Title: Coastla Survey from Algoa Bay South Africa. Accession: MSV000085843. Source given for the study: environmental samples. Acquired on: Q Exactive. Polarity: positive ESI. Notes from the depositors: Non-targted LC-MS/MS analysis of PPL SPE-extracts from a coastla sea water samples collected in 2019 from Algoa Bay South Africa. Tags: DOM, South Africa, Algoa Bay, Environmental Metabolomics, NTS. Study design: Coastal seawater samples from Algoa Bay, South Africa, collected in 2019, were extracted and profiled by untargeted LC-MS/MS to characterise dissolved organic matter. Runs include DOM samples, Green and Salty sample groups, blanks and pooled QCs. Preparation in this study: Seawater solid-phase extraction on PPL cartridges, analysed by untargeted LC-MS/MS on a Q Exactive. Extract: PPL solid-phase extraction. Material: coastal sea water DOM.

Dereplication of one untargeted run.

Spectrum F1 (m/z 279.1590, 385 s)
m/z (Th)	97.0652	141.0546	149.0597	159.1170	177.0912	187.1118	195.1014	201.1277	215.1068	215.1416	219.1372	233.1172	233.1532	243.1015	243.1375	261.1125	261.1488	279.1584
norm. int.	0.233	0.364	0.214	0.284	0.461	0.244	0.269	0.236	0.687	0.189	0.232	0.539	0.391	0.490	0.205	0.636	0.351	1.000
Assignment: Ion formula C16H23O4+; adduct and structure open.
Assigned peaks: 97.0652 C6H9O+; 141.0546 C7H9O3+; 149.0597 C9H9O2+; 159.1170 C12H15+; 177.0912 C11H13O2+; 187.1118 C13H15O+; 195.1014 C11H15O3+; 201.1277 C14H17O+; 215.1068 C14H15O2+; 233.1172 C14H17O3+; 233.1532 C15H21O2+; 261.1488 C16H21O3+; 279.1584 C16H23O4+ precursor

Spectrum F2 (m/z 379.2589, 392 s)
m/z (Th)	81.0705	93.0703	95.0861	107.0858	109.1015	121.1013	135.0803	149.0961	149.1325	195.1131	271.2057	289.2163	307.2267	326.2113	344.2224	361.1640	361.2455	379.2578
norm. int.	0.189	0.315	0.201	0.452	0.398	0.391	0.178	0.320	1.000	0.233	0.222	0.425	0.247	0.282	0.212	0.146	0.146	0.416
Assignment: Ion formula C21H35N2O4+; adduct and structure open.
Assigned peaks: 81.0705 C6H9+; 93.0703 C7H9+; 95.0861 C7H11+; 107.0858 C8H11+; 109.1015 C8H13+; 121.1013 C9H13+; 135.0803 C9H11O+; 149.0961 C10H13O+; 149.1325 C11H17+; 195.1131 C10H15N2O2+; 271.2057 C19H27O+; 289.2163 C19H29O2+; 307.2267 C19H31O3+; 326.2113 C21H28NO2+; 344.2224 C21H30NO3+; 379.2578 C21H35N2O4+ precursor

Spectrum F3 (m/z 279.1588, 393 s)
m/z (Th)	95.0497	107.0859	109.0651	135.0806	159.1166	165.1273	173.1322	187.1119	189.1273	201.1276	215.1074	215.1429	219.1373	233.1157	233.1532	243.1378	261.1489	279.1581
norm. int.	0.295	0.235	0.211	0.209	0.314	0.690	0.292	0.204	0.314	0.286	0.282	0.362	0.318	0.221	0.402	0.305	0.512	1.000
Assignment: Ion formula C16H23O4+; adduct and structure open.
Assigned peaks: 95.0497 C6H7O+; 107.0859 C8H11+; 109.0651 C7H9O+; 135.0806 C9H11O+; 159.1166 C12H15+; 165.1273 C11H17O+; 173.1322 C13H17+; 187.1119 C13H15O+; 189.1273 C13H17O+; 201.1276 C14H17O+; 215.1074 C14H15O2+; 215.1429 C15H19O+; 233.1532 C15H21O2+; 243.1378 C16H19O2+; 261.1489 C16H21O3+; 279.1581 C16H23O4+ precursor

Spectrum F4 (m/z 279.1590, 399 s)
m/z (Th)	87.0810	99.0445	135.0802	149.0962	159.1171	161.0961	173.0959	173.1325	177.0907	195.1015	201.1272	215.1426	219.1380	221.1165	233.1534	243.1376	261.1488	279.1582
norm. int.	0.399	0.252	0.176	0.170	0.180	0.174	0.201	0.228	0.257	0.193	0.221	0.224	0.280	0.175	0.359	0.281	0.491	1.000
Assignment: Level 3: related to the [M+H-H2O]+ ion of artemisinin, CC1CCC2C(C)C(=O)OC3OC4(C)CCC1C32OO4, with +CH2 (+14.0157 Da). (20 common, 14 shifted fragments) That gives C16H23O4+. Treat the relationship as a lead only.
Assigned peaks: 99.0445 C5H7O2+; 135.0802 C9H11O+; 149.0962 C10H13O+; 159.1171 C12H15+; 161.0961 C11H13O+; 173.0959 C12H13O+; 173.1325 C13H17+; 177.0907 C11H13O2+; 201.1272 C14H17O+; 215.1426 C15H19O+; 219.1380 C14H19O2+; 233.1534 C15H21O2+; 243.1376 C16H19O2+; 261.1488 C16H21O3+; 279.1582 C16H23O4+ precursor

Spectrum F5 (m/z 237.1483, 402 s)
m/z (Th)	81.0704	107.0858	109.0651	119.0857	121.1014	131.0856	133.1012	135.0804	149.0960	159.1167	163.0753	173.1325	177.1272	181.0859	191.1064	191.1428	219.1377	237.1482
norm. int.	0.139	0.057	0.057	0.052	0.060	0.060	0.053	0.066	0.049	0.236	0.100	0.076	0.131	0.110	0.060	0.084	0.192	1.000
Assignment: Level 3: related to the [M+H-2H2O]+ ion of Dihydroartemisinin, CC1CCC2C(C)C(O)OC3OC4(C)CCC1C32OO4, with -C (-12.0000 Da). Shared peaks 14, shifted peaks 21. Ion formula C14H21O3+. The formula is firmer than the structure.
Assigned peaks: 81.0704 C6H9+; 107.0858 C8H11+; 109.0651 C7H9O+; 119.0857 C9H11+; 121.1014 C9H13+; 131.0856 C10H11+; 133.1012 C10H13+; 135.0804 C9H11O+; 149.0960 C10H13O+; 159.1167 C12H15+; 173.1325 C13H17+; 177.1272 C12H17O+; 191.1064 C12H15O2+; 191.1428 C13H19O+; 219.1377 C14H19O2+; 237.1482 C14H21O3+ precursor

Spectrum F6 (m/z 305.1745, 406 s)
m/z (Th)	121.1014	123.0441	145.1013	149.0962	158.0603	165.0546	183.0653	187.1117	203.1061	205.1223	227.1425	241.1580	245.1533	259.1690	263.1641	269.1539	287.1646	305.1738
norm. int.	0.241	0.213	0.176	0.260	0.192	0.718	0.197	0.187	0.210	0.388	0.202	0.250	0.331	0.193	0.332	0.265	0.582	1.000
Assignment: Ion formula C18H25O4+; adduct and structure open.
Assigned peaks: 121.1014 C9H13+; 123.0441 C7H7O2+; 145.1013 C11H13+; 149.0962 C10H13O+; 165.0546 C9H9O3+; 183.0653 C9H11O4+; 187.1117 C13H15O+; 205.1223 C13H17O2+; 245.1533 C16H21O2+; 259.1690 C17H23O2+; 263.1641 C16H23O3+; 269.1539 C18H21O2+; 287.1646 C18H23O3+; 305.1738 C18H25O4+ precursor

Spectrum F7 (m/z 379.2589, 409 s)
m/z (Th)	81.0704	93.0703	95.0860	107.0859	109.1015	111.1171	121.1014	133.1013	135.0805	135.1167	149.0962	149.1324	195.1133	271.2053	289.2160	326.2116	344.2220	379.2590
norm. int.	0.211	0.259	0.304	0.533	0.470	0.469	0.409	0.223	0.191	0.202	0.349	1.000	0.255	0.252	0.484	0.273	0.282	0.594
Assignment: Ion formula C21H35N2O4+; adduct and structure open.
Assigned peaks: 81.0704 C6H9+; 93.0703 C7H9+; 95.0860 C7H11+; 107.0859 C8H11+; 109.1015 C8H13+; 111.1171 C8H15+; 121.1014 C9H13+; 133.1013 C10H13+; 135.0805 C9H11O+; 135.1167 C10H15+; 149.0962 C10H13O+; 149.1324 C11H17+; 195.1133 C10H15N2O2+; 271.2053 C19H27O+; 289.2160 C19H29O2+; 326.2116 C21H28NO2+; 344.2220 C21H30NO3+; 379.2590 C21H35N2O4+ precursor

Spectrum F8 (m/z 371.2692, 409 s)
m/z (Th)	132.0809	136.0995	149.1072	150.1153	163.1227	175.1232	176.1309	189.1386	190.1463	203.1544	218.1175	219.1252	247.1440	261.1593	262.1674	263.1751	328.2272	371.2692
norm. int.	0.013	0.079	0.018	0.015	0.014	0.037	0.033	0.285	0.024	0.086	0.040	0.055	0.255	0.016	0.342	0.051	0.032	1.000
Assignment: Formula only (level 4): C23H34N2O2, [M+H]+.
Assigned peaks: 136.0995 C8H12N2+•; 149.1072 C9H13N2+; 163.1227 C10H15N2+; 175.1232 C11H15N2+; 189.1386 C12H17N2+; 203.1544 C13H19N2+; 218.1175 C13H16NO2+; 219.1252 C13H17NO2+•; 247.1440 C14H19N2O2+; 262.1674 C15H22N2O2+•; 263.1751 C15H23N2O2+; 328.2272 C21H30NO2+; 371.2692 C23H35N2O2+ precursor

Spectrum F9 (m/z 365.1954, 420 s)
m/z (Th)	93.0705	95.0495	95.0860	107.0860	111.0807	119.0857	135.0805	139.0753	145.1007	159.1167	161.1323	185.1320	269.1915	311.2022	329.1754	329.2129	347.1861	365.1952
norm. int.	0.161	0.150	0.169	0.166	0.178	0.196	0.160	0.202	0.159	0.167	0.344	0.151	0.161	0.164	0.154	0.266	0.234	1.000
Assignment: Ion formula C20H29O6+; adduct and structure open.
Assigned peaks: 93.0705 C7H9+; 95.0495 C6H7O+; 95.0860 C7H11+; 107.0860 C8H11+; 111.0807 C7H11O+; 119.0857 C9H11+; 135.0805 C9H11O+; 139.0753 C8H11O2+; 145.1007 C11H13+; 159.1167 C12H15+; 161.1323 C12H17+; 185.1320 C14H17+; 269.1915 C19H25O+; 329.1754 C20H25O4+; 347.1861 C20H27O5+; 365.1952 C20H29O6+ precursor

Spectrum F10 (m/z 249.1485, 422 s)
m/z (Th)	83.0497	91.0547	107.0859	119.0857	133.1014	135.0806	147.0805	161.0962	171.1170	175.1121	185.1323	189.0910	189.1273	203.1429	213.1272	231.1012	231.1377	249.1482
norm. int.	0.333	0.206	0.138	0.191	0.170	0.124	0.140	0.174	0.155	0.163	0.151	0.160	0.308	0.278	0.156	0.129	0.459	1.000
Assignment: C15H21O3+; most likely C15H20O3 as [M+H]+. No structure assigned. Class: Prenol lipids.
Assigned peaks: 83.0497 C5H7O+; 91.0547 C7H7+; 107.0859 C8H11+; 119.0857 C9H11+; 133.1014 C10H13+; 135.0806 C9H11O+; 147.0805 C10H11O+; 161.0962 C11H13O+; 171.1170 C13H15+; 175.1121 C12H15O+; 185.1323 C14H17+; 189.0910 C12H13O2+; 189.1273 C13H17O+; 203.1429 C14H19O+; 213.1272 C15H17O+; 231.1377 C15H19O2+; 249.1482 C15H21O3+ precursor

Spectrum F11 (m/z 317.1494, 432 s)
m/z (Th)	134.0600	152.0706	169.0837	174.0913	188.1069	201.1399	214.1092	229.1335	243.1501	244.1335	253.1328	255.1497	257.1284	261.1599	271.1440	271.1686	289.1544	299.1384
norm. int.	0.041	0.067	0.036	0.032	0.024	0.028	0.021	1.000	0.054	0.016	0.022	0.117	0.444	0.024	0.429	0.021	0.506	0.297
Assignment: C17H21N2O4+; most likely C17H20N2O4 as [M+H]+. No structure assigned. Class: Tetrapyrroles and derivatives.
Candidates for C17H20N2O4 [M+H]+, with the chance of each: CCC1=C(C)C(=O)NC1=Cc1[nH]c(C=O)c(CCC(=O)O)c1C (in silico): 0.11; CCC1=C(C)C(=Cc2[nH]c(C=O)c(CCC(=O)O)c2C)NC1=O (in silico): 0.05; not listed: 0.84
Assigned peaks: 134.0600 C8H8NO+; 152.0706 C8H10NO2+; 229.1335 C14H17N2O+; 243.1501 C15H19N2O+; 255.1497 C16H19N2O+; 257.1284 C15H17N2O2+; 271.1440 C16H19N2O2+; 289.1544 C16H21N2O3+

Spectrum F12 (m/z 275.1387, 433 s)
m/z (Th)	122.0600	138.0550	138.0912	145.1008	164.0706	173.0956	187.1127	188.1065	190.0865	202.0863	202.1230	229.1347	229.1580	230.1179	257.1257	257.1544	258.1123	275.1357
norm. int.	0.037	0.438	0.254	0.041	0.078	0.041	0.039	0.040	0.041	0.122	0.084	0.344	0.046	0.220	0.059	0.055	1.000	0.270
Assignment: C15H19N2O3+; most likely C15H18N2O3 as [M+H]+. No structure assigned.
Assigned peaks: 138.0550 C7H8NO2+; 138.0912 C8H12NO+; 145.1008 C11H13+; 164.0706 C9H10NO2+; 173.0956 C12H13O+; 190.0865 C11H12NO2+; 202.0863 C12H12NO2+; 202.1230 C13H16NO+; 229.1347 C14H17N2O+; 230.1179 C14H16NO2+; 258.1123 C15H16NO3+

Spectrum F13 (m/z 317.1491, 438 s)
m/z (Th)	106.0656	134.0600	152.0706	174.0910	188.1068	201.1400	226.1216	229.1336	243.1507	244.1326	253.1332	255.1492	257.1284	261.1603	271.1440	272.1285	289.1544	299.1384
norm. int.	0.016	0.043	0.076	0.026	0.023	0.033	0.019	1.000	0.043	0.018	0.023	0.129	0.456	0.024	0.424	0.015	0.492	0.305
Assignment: C17H21N2O4+; most likely C17H20N2O4 as [M+H]+. No structure assigned. Class: Tetrapyrroles and derivatives.
Candidates for C17H20N2O4 [M+H]+, with the chance of each: CCC1=C(C)C(=O)NC1=Cc1[nH]c(C=O)c(CCC(=O)O)c1C (in silico): 0.11; CCC1=C(C)C(=Cc2[nH]c(C=O)c(CCC(=O)O)c2C)NC1=O (in silico): 0.05; not listed: 0.84
Assigned peaks: 134.0600 C8H8NO+; 152.0706 C8H10NO2+; 229.1336 C14H17N2O+; 243.1507 C15H19N2O+; 255.1492 C16H19N2O+; 257.1284 C15H17N2O2+; 271.1440 C16H19N2O2+; 289.1544 C16H21N2O3+

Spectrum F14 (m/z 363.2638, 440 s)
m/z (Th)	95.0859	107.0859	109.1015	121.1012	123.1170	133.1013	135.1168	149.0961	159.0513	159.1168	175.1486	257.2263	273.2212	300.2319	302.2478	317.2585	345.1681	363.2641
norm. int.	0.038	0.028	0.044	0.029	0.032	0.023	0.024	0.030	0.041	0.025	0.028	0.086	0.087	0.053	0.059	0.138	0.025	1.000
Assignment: Ion C21H35N2O3+; neutral C21H34N2O3, RDBE 6; structure open.
Assigned peaks: 95.0859 C7H11+; 107.0859 C8H11+; 109.1015 C8H13+; 121.1012 C9H13+; 123.1170 C9H15+; 133.1013 C10H13+; 135.1168 C10H15+; 149.0961 C10H13O+; 159.1168 C12H15+; 175.1486 C13H19+; 257.2263 C19H29+; 273.2212 C19H29O+; 300.2319 C20H30NO+; 302.2478 C20H32NO+; 317.2585 C20H33N2O+; 363.2641 C21H35N2O3+ precursor

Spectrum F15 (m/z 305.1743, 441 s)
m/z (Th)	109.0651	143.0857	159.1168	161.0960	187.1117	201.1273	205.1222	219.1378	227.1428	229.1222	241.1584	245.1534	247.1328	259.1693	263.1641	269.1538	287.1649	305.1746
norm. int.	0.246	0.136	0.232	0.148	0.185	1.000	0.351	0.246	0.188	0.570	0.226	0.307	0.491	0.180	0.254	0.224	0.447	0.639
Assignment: Ion formula C18H25O4+; adduct and structure open.
Assigned peaks: 109.0651 C7H9O+; 143.0857 C11H11+; 159.1168 C12H15+; 161.0960 C11H13O+; 187.1117 C13H15O+; 201.1273 C14H17O+; 205.1222 C13H17O2+; 219.1378 C14H19O2+; 227.1428 C16H19O+; 229.1222 C15H17O2+; 241.1584 C17H21O+; 245.1534 C16H21O2+; 247.1328 C15H19O3+; 259.1693 C17H23O2+; 263.1641 C16H23O3+; 269.1538 C18H21O2+; 287.1649 C18H23O3+; 305.1746 C18H25O4+ precursor

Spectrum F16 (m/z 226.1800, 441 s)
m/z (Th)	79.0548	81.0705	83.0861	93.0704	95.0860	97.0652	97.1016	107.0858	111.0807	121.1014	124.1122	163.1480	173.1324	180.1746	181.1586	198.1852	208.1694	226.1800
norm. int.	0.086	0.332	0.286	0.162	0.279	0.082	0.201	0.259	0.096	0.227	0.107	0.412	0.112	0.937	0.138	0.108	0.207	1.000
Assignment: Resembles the [M+H-H2O]+ spectrum of Brassylic acid (O=C(O)CCCCCCCCCCCC(=O)O, m/z 227.1642); the precursor differs by +HN -O. (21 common, 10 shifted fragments) Ion formula C13H24NO2+. Reads as O replaced by NH (such as acid to amide). Treat the relationship as a lead only.
Assigned peaks: 79.0548 C6H7+; 81.0705 C6H9+; 83.0861 C6H11+; 93.0704 C7H9+; 95.0860 C7H11+; 97.0652 C6H9O+; 97.1016 C7H13+; 107.0858 C8H11+; 111.0807 C7H11O+; 121.1014 C9H13+; 124.1122 C8H14N+; 163.1480 C12H19+; 173.1324 C13H17+; 180.1746 C12H22N+; 181.1586 C12H21O+; 208.1694 C13H22NO+; 226.1800 C13H24NO2+ precursor

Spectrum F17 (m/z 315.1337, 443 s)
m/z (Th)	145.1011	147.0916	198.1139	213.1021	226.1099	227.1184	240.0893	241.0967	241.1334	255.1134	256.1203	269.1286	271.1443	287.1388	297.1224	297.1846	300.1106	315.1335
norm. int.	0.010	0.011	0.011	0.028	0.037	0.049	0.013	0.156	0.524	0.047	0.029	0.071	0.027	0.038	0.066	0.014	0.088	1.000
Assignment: C17H19N2O4+; most likely C17H18N2O4 as [M+H]+. No structure assigned.
Assigned peaks: 213.1021 C13H13N2O+; 227.1184 C14H15N2O+; 241.0967 C14H13N2O2+; 241.1334 C15H17N2O+; 255.1134 C15H15N2O2+; 269.1286 C16H17N2O2+; 271.1443 C16H19N2O2+; 287.1388 C16H19N2O3+; 300.1106 C16H16N2O4+•; 315.1335 C17H19N2O4+ precursor

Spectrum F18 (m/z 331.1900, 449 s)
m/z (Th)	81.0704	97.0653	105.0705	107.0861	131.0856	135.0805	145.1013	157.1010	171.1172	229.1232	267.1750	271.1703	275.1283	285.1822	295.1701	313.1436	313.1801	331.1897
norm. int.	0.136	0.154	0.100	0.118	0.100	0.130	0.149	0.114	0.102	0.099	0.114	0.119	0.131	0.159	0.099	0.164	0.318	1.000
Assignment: Ion formula C20H27O4+; adduct and structure open.
Assigned peaks: 81.0704 C6H9+; 97.0653 C6H9O+; 105.0705 C8H9+; 107.0861 C8H11+; 131.0856 C10H11+; 135.0805 C9H11O+; 145.1013 C11H13+; 157.1010 C12H13+; 171.1172 C13H15+; 229.1232 C15H17O2+; 267.1750 C19H23O+; 271.1703 C18H23O2+; 275.1283 C16H19O4+; 295.1701 C20H23O2+; 313.1801 C20H25O3+; 331.1897 C20H27O4+ precursor

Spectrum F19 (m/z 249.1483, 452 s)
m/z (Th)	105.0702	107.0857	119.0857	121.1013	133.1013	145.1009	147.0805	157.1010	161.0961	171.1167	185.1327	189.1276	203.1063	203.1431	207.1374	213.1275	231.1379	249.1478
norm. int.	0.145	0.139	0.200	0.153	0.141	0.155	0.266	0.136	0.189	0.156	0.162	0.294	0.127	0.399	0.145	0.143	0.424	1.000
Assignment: C15H21O3+; most likely C15H20O3 as [M+H]+. No structure assigned. Class: Prenol lipids.
Assigned peaks: 105.0702 C8H9+; 107.0857 C8H11+; 119.0857 C9H11+; 121.1013 C9H13+; 133.1013 C10H13+; 145.1009 C11H13+; 147.0805 C10H11O+; 157.1010 C12H13+; 161.0961 C11H13O+; 171.1167 C13H15+; 185.1327 C14H17+; 189.1276 C13H17O+; 203.1063 C13H15O2+; 203.1431 C14H19O+; 213.1275 C15H17O+; 231.1379 C15H19O2+; 249.1478 C15H21O3+ precursor

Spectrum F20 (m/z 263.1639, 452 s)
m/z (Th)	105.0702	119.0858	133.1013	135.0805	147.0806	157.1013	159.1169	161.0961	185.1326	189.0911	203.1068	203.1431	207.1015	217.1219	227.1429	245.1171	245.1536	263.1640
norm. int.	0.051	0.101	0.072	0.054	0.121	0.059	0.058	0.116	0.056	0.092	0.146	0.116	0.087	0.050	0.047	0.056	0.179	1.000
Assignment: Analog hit: Damsin | C=C1C(=O)OC2C1CCC(C)C1CCC(=O)C12C | [M+H]+ | delta +14.0157 | +CH2. 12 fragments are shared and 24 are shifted. Ion C16H23O3+, neutral C16H22O3. The link is tentative.
Assigned peaks: 105.0702 C8H9+; 119.0858 C9H11+; 133.1013 C10H13+; 135.0805 C9H11O+; 147.0806 C10H11O+; 157.1013 C12H13+; 159.1169 C12H15+; 161.0961 C11H13O+; 185.1326 C14H17+; 189.0911 C12H13O2+; 203.1068 C13H15O2+; 203.1431 C14H19O+; 227.1429 C16H19O+; 245.1536 C16H21O2+; 263.1640 C16H23O3+ precursor

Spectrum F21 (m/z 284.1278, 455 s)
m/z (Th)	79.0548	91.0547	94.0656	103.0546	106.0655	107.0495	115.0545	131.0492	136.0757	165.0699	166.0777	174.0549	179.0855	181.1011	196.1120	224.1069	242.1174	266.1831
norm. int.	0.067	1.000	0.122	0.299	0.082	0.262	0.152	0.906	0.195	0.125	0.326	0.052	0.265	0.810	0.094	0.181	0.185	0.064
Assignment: C17H18NO3+; most likely C17H17NO3 as [M+H]+. No structure assigned.
Assigned peaks: 79.0548 C6H7+; 91.0547 C7H7+; 94.0656 C6H8N+; 103.0546 C8H7+; 106.0655 C7H8N+; 107.0495 C7H7O+; 115.0545 C9H7+; 131.0492 C9H7O+; 136.0757 C8H10NO+; 165.0699 C13H9+; 166.0777 C13H10+•; 174.0549 C10H8NO2+; 179.0855 C14H11+; 181.1011 C14H13+; 196.1120 C14H14N+; 224.1069 C15H14NO+; 242.1174 C15H16NO2+

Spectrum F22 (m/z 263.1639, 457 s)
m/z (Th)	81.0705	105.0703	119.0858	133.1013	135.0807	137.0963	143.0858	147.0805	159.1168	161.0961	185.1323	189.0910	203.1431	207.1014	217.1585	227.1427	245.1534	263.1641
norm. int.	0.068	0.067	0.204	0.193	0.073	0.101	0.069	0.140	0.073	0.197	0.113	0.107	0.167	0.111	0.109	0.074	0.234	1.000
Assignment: Ion formula C16H23O3+; adduct and structure open.
Assigned peaks: 81.0705 C6H9+; 105.0703 C8H9+; 119.0858 C9H11+; 133.1013 C10H13+; 135.0807 C9H11O+; 137.0963 C9H13O+; 143.0858 C11H11+; 147.0805 C10H11O+; 159.1168 C12H15+; 161.0961 C11H13O+; 185.1323 C14H17+; 189.0910 C12H13O2+; 203.1431 C14H19O+; 207.1014 C12H15O3+; 217.1585 C15H21O+; 227.1427 C16H19O+; 245.1534 C16H21O2+; 263.1641 C16H23O3+ precursor

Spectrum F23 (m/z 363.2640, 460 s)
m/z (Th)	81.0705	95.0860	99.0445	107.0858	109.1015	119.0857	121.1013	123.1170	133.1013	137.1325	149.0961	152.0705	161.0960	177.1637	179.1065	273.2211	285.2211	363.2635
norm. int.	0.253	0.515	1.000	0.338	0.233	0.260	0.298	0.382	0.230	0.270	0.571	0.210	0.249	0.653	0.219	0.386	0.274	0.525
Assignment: Ion formula C21H35N2O3+; adduct and structure open.
Assigned peaks: 81.0705 C6H9+; 95.0860 C7H11+; 99.0445 C5H7O2+; 107.0858 C8H11+; 109.1015 C8H13+; 119.0857 C9H11+; 121.1013 C9H13+; 123.1170 C9H15+; 133.1013 C10H13+; 137.1325 C10H17+; 149.0961 C10H13O+; 152.0705 C8H10NO2+; 161.0960 C11H13O+; 177.1637 C13H21+; 179.1065 C11H15O2+; 273.2211 C19H29O+; 285.2211 C20H29O+; 363.2635 C21H35N2O3+ precursor

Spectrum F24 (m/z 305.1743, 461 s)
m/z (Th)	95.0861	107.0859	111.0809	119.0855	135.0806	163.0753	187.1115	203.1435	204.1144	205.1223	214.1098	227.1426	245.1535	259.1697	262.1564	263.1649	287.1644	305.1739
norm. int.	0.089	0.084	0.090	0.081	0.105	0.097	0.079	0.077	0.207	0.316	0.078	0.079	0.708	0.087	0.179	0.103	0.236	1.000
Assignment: Ion formula C18H25O4+; adduct and structure open.
Assigned peaks: 95.0861 C7H11+; 107.0859 C8H11+; 111.0809 C7H11O+; 119.0855 C9H11+; 135.0806 C9H11O+; 163.0753 C10H11O2+; 187.1115 C13H15O+; 203.1435 C14H19O+; 204.1144 C13H16O2+•; 205.1223 C13H17O2+; 227.1426 C16H19O+; 245.1535 C16H21O2+; 259.1697 C17H23O2+; 262.1564 C16H22O3+•; 263.1649 C16H23O3+; 287.1644 C18H23O3+; 305.1739 C18H25O4+ precursor

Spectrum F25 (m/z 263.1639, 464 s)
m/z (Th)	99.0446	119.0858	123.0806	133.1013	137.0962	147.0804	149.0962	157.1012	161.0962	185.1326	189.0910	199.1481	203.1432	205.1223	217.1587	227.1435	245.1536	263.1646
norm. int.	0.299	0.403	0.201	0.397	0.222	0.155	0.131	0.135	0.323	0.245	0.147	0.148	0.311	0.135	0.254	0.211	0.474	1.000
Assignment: Level 3: related to the [M+H]+ ion of Damsin, C=C1C(=O)OC2C1CCC(C)C1CCC(=O)C12C, with +CH2 (+14.0157 Da). (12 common, 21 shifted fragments) So [M+H]+ of C16H22O3. The scaffold is a hypothesis.
Assigned peaks: 119.0858 C9H11+; 123.0806 C8H11O+; 133.1013 C10H13+; 137.0962 C9H13O+; 147.0804 C10H11O+; 149.0962 C10H13O+; 157.1012 C12H13+; 161.0962 C11H13O+; 185.1326 C14H17+; 189.0910 C12H13O2+; 199.1481 C15H19+; 203.1432 C14H19O+; 205.1223 C13H17O2+; 217.1587 C15H21O+; 227.1435 C16H19O+; 245.1536 C16H21O2+; 263.1646 C16H23O3+ precursor

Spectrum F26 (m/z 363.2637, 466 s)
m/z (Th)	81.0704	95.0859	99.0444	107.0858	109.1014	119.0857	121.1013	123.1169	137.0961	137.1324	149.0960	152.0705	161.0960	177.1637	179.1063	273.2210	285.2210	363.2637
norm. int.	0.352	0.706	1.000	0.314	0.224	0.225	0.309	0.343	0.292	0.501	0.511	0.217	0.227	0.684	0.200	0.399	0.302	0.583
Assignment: Ion formula C21H35N2O3+; adduct and structure open.
Assigned peaks: 81.0704 C6H9+; 95.0859 C7H11+; 99.0444 C5H7O2+; 107.0858 C8H11+; 109.1014 C8H13+; 119.0857 C9H11+; 121.1013 C9H13+; 123.1169 C9H15+; 137.0961 C9H13O+; 137.1324 C10H17+; 149.0960 C10H13O+; 152.0705 C8H10NO2+; 161.0960 C11H13O+; 177.1637 C13H21+; 179.1063 C11H15O2+; 273.2210 C19H29O+; 285.2210 C20H29O+; 363.2637 C21H35N2O3+ precursor

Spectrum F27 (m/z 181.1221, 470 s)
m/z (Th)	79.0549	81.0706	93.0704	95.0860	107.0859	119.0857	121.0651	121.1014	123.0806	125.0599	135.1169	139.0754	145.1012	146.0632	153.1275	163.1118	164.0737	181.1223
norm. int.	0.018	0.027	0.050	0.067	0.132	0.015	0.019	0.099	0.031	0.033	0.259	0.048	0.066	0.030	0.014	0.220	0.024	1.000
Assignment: C11H16O2, seen as [M+H]+. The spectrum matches Dihydroactinidiolide, C12=CC(=O)OC1(C)CCCC2(C)C (MSI level 2). A positional isomer or stereoisomer could give the same spectrum. Class: Benzofurans.
Assigned peaks: 79.0549 C6H7+; 81.0706 C6H9+; 93.0704 C7H9+; 95.0860 C7H11+; 107.0859 C8H11+; 119.0857 C9H11+; 121.0651 C8H9O+; 121.1014 C9H13+; 123.0806 C8H11O+; 125.0599 C7H9O2+; 135.1169 C10H15+; 139.0754 C8H11O2+; 145.1012 C11H13+; 153.1275 C10H17O+; 163.1118 C11H15O+; 181.1223 C11H17O2+ precursor

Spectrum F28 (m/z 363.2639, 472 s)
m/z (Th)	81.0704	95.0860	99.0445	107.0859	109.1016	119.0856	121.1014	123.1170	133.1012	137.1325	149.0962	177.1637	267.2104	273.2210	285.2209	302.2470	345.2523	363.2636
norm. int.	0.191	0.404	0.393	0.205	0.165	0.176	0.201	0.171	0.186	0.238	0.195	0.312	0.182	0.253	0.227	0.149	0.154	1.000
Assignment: Ion formula C21H35N2O3+; adduct and structure open.
Assigned peaks: 81.0704 C6H9+; 95.0860 C7H11+; 99.0445 C5H7O2+; 107.0859 C8H11+; 109.1016 C8H13+; 119.0856 C9H11+; 121.1014 C9H13+; 123.1170 C9H15+; 133.1012 C10H13+; 137.1325 C10H17+; 149.0962 C10H13O+; 177.1637 C13H21+; 267.2104 C20H27+; 273.2210 C19H29O+; 285.2209 C20H29O+; 363.2636 C21H35N2O3+ precursor

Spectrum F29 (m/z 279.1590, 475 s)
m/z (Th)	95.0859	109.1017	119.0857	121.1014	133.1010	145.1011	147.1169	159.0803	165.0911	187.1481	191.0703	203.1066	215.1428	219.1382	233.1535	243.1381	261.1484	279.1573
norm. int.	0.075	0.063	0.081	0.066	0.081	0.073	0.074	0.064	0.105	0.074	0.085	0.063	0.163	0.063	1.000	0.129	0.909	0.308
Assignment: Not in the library, but it fragments like a known compound (CC(C(=O)O)=C1CCC2(C)CCC(O)C(C)C2C1=O) offset by +12.0000 = +C. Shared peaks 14, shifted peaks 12. So [M+H]+ of C16H22O4. The scaffold is a hypothesis.
Assigned peaks: 95.0859 C7H11+; 109.1017 C8H13+; 119.0857 C9H11+; 121.1014 C9H13+; 133.1010 C10H13+; 145.1011 C11H13+; 147.1169 C11H15+; 159.0803 C11H11O+; 187.1481 C14H19+; 215.1428 C15H19O+; 219.1382 C14H19O2+; 233.1535 C15H21O2+; 243.1381 C16H19O2+; 261.1484 C16H21O3+; 279.1573 C16H23O4+ precursor
